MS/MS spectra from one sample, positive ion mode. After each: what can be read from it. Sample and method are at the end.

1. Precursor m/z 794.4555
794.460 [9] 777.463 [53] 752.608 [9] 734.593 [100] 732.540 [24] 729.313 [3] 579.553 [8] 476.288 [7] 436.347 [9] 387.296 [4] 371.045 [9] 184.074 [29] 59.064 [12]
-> Not annotated. tR 8.8 min.

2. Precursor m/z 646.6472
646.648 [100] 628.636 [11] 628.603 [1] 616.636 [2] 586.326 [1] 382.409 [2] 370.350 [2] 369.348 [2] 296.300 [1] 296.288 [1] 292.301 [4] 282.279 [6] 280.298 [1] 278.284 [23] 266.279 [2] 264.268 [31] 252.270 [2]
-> The ion is C43H84NO2+. Class: Sphingolipids. tR 9.1 min.
Assigned peaks: 646.648: C43H84NO2+ precursor | 628.636: C43H82NO+ (H2O lost) | 616.636: C42H82NO+ (CH2O lost) | 292.301: C20H38N+ | 282.279: C18H36NO+ | 278.284: C19H36N+ | 264.268: C18H34N+ | 252.270: C17H34N+

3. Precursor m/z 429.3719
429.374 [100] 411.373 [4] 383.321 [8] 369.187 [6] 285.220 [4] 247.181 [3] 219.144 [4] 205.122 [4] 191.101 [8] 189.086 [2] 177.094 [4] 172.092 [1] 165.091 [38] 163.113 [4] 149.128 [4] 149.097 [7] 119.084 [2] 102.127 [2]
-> The ion is C29H49O2+. tR 9.2 min.
Assigned peaks: 429.374: C29H49O2+ precursor | 285.220: C20H29O+ (C9H20O lost) | 205.122: C13H17O2+ | 165.091: C10H13O2+ | 149.097: C10H13O+

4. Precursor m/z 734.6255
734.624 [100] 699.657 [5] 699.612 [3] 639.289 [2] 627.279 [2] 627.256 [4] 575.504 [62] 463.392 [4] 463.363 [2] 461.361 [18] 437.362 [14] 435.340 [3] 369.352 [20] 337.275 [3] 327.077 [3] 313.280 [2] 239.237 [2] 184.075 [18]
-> Level 4: C45H84NO6+. tR 9.2 min.
Assigned peaks: 734.624: C45H84NO6+ precursor | 575.504: C37H67O4+ (C8H17NO2 lost) | 461.361: C29H49O4+ | 437.362: C27H49O4+ | 369.352: C27H45+ | 337.275: C21H37O3+ | 184.075: C12H10NO+

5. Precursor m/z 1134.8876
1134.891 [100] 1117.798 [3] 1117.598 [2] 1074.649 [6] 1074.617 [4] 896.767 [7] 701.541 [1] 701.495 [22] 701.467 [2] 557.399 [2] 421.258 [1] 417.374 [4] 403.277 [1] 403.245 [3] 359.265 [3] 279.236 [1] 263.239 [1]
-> No annotation. tR 9.3 min.

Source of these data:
Sample origin: Homo sapiens
Material: plasma
Clinical group: control
Title: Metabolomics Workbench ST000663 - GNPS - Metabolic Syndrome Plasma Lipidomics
